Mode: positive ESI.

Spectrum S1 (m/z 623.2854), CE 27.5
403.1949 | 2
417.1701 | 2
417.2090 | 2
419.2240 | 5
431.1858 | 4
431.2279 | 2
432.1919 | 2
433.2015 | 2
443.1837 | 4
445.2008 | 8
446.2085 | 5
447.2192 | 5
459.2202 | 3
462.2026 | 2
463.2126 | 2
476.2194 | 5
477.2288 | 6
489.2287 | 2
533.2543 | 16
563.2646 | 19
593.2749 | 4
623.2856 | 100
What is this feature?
Main product ions: 563.2646 C34H35N4O4+, 533.2543 C33H33N4O3+, 445.2008 C28H29O5+, 419.2240 C28H27N4+. C36H39N4O6+; most likely C36H38N4O6 as [M+H]+. No structure assigned.

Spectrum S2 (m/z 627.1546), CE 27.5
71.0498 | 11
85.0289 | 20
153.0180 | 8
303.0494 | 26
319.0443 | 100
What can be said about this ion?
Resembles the [M+H]+ spectrum of RUTIN (CC1OC(OCC2OC(Oc3c(-c4ccc(O)c(O)c4)oc4cc(O)cc(O)c4c3=O)C(O)C(O)C2O)C(O)C(O)C1O, m/z 611.1607); the precursor differs by +O. (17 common, 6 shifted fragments) So [M+H]+ of C27H30O17. Suggests an extra oxygen (hydroxylated or oxidized form). The scaffold is a hypothesis.

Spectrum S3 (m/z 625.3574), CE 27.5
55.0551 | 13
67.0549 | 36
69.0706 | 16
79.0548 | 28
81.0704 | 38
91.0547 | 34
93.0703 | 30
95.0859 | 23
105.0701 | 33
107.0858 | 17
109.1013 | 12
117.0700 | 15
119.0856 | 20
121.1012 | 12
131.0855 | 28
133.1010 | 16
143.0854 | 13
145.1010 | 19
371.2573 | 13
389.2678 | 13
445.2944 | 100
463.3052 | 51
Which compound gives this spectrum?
Peaks explained: 463.3052 C27H43O6+, 445.2944 C27H41O5+. Composition C33H53O11+; not identified further.

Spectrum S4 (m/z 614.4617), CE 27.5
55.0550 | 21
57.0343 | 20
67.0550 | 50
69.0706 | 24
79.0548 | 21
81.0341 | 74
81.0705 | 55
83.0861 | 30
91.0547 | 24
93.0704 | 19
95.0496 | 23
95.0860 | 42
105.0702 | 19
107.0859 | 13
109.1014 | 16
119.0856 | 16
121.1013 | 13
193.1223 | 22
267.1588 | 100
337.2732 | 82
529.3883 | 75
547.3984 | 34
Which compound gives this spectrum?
Assigned ions: 337.2732 C21H37O3+, 267.1588 C15H23O4+. C34H64NO8+; most likely C34H60O8 as [M+NH4]+. No structure assigned.

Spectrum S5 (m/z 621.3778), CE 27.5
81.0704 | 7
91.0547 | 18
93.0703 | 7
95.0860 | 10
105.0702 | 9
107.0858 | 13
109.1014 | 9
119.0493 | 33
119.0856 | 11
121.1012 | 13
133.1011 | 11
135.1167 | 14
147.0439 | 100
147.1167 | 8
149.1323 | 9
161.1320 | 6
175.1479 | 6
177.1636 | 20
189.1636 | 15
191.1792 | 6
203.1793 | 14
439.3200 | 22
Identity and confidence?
Assigned ions: 439.3200 C29H43O3+, 177.1636 C13H21+, 147.0439 C9H7O2+, 119.0493 C8H7O+. C38H53O7+; most likely C38H52O7 as [M+H]+. No structure assigned.

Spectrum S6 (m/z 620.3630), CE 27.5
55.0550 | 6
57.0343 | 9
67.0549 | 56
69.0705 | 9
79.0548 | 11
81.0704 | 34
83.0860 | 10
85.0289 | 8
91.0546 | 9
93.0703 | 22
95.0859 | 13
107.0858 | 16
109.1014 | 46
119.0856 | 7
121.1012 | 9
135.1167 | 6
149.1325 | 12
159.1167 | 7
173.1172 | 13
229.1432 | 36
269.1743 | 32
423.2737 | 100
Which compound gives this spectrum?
Fragments: 423.2737 C24H39O6+, 67.0549 C5H7+. C30H54NO12+; most likely C30H50O12 as [M+NH4]+. No structure assigned.

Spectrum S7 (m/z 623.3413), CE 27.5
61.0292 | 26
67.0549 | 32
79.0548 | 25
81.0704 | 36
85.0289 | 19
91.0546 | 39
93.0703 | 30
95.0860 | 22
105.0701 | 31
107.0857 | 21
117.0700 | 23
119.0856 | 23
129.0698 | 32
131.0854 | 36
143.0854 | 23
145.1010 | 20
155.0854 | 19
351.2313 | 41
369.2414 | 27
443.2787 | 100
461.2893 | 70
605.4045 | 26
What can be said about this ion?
Fragment formulas: 461.2893 C27H41O6+, 443.2787 C27H39O5+, 351.2313 C24H31O2+, 91.0546 C7H7+. Composition C33H51O11+; not identified further.

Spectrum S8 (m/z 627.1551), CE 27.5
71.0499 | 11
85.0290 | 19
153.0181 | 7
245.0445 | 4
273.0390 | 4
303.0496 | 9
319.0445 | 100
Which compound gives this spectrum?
Assigned ions: 319.0445 C15H11O8+, 303.0496 C15H11O7+, 245.0445 C13H9O5+, 153.0181 C7H5O4+, 85.0290 C4H5O2+, 71.0499 C4H7O+. Composition C27H31O17+; not identified further.

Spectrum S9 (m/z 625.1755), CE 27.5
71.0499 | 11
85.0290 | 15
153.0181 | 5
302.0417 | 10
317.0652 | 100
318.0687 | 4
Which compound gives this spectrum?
Peaks explained: 317.0652 C16H13O7+, 85.0290 C4H5O2+. [M+H]+, C28H32O16, COc1cc(-c2oc3cc(O)cc(O)c3c(=O)c2OC2OC(COC3OC(C)C(O)C(O)C3O)C(O)C(O)C2O)ccc1O, isorhamnetin-3-O-rutinoside [level 2] Alternative with the same formula: COc1cc(-c2oc3cc(O)cc(O)c3c(=O)c2OCC2OC(OC3OC(C)C(O)C(O)C3O)C(O)C(O)C2O)ccc1O.

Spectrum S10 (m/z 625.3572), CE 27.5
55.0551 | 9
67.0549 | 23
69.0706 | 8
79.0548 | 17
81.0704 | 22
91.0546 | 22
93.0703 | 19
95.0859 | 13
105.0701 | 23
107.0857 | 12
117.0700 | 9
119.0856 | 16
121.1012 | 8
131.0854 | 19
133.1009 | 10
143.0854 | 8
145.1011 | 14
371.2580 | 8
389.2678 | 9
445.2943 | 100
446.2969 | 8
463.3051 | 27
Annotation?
Peaks explained: 463.3051 C27H43O6+, 445.2943 C27H41O5+, 105.0701 C8H9+, 91.0546 C7H7+, 81.0704 C6H9+, 67.0549 C5H7+. Composition C33H53O11+; not identified further.

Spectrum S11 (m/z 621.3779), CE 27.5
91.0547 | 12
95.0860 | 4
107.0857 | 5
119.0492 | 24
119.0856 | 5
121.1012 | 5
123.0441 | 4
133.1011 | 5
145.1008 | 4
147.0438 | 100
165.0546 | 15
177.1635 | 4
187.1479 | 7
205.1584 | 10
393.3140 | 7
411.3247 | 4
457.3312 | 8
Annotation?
Fragment formulas: 147.0438 C9H7O2+, 119.0492 C8H7O+. C38H53O7+; most likely C38H52O7 as [M+H]+. No structure assigned.

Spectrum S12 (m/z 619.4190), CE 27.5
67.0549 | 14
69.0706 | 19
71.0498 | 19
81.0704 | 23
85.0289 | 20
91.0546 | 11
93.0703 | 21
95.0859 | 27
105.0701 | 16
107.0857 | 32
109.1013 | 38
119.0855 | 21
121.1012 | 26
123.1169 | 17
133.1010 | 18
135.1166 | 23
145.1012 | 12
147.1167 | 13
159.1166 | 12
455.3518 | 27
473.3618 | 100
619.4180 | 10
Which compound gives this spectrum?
Main product ions: 473.3618 C30H49O4+, 109.1013 C8H13+, 107.0857 C8H11+. C36H59O8+; most likely C36H58O8 as [M+H]+. No structure assigned.

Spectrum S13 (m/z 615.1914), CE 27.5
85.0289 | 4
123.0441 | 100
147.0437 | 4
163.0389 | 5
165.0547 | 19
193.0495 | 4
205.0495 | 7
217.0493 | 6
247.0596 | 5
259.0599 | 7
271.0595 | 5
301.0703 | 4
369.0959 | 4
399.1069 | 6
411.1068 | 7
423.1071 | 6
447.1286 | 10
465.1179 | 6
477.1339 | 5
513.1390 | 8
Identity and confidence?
Fragment formulas: 165.0547 C9H9O3+, 123.0441 C7H7O2+. C27H35O16+; most likely C27H34O16 as [M+H]+. No structure assigned.
Chance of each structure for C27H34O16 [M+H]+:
  O=C(CCc1ccc(O)c(O)c1)c1c(O)c(C2OC(CO)C(O)C(O)C2O)c(O)c(C2OC(CO)C(O)C(O)C2O)c1O (in silico): 0.13
  OCC1OC(c2c(O)c3c(c(C4OC(CO)C(O)C(O)C4O)c2O)OC(c2ccc(O)c(O)c2)C(O)C3)C(O)C(O)C1O: 0.10
  something else: 0.77

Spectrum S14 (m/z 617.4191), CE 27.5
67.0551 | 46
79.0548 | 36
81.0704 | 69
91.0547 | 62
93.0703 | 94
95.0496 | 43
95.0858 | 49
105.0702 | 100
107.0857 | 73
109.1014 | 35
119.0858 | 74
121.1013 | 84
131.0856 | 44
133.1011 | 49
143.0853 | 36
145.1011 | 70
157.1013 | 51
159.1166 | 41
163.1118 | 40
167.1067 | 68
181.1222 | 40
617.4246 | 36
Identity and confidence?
Main product ions: 105.0702 C8H9+, 93.0703 C7H9+. Tentative composition C40H57O5+.

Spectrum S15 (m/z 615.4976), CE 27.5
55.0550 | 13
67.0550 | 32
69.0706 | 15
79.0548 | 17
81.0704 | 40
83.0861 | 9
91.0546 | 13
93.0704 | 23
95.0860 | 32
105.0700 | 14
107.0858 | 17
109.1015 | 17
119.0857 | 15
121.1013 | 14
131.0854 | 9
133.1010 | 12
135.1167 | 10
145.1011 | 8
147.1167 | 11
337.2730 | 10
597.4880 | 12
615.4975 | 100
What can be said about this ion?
C39H67O5+; most likely C39H66O5 as [M+H]+. No structure assigned.

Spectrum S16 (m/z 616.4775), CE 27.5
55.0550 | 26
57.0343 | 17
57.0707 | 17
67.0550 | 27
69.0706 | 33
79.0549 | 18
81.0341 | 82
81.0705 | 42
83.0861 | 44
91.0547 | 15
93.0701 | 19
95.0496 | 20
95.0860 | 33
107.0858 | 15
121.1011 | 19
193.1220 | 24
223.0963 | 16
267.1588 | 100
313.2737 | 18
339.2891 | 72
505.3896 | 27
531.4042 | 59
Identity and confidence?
Assigned ions: 267.1588 C15H23O4+, 81.0341 C5H5O+. C34H66NO8+; most likely C34H62O8 as [M+NH4]+. No structure assigned.

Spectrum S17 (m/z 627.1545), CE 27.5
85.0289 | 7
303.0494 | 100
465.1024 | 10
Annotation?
Fragment formulas: 303.0494 C15H11O7+, 85.0289 C4H5O2+. Putatively Quercetin 3-O-sophoroside (C27H30O17, [M+H]+): O=c1c(OC2OC(CO)C(O)C(O)C2OC2OC(CO)C(O)C(O)C2O)c(-c2ccc(O)c(O)c2)oc2cc(O)cc(O)c12 Alternative with the same formula: Quercetin 3-gentiobioside (O=c1c(OC2OC(COC3OC(CO)C(O)C(O)C3O)C(O)C(O)C2O)c(-c2ccc(O)c(O)c2)oc2cc(O)cc(O)c12).

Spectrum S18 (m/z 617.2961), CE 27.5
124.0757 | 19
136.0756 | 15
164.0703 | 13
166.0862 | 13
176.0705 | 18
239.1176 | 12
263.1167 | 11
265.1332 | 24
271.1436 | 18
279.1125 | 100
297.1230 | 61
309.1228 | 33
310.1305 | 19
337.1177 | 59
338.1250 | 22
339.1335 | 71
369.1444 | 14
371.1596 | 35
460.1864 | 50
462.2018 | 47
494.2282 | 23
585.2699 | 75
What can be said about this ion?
Peaks explained: 585.2699 C33H37N4O6+, 339.1335 C19H19N2O4+, 297.1230 C17H17N2O3+, 279.1125 C17H15N2O2+. C34H41N4O7+; most likely C34H40N4O7 as [M+H]+. No structure assigned.
Chance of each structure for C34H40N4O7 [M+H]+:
  C=CC1=C(C)C(Cc2[nH]c(C3c4[nH]c(CC5NC(=O)C(C)=C5CC)c(C)c4C(=O)C3C(=O)OC)c(CCC(=O)O)c2C)NC1=O (in silico): 0.18
  something else: 0.82

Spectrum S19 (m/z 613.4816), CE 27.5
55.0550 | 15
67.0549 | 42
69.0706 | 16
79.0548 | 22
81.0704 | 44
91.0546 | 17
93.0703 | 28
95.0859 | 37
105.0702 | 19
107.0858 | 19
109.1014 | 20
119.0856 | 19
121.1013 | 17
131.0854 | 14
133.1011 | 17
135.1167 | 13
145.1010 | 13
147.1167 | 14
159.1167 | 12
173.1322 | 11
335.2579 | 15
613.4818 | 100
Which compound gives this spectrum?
Fragment formulas: 95.0859 C7H11+, 93.0703 C7H9+, 81.0704 C6H9+, 67.0549 C5H7+. C39H65O5+; most likely C39H64O5 as [M+H]+. No structure assigned.

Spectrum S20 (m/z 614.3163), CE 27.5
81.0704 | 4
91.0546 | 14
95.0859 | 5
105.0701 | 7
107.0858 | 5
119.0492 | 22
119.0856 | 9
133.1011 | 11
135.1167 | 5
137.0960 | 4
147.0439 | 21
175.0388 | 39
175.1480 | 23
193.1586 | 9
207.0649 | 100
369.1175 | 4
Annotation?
Main product ions: 207.0649 C11H11O4+, 175.1480 C13H19+, 175.0388 C10H7O3+. Composition C30H48NO12+; not identified further.

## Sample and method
Study organism: Ziziphus jujuba
MS platform: Q Exactive
Study: Reference metabolome of Ziziphus jujuba, several tissues, redundant spectra removed
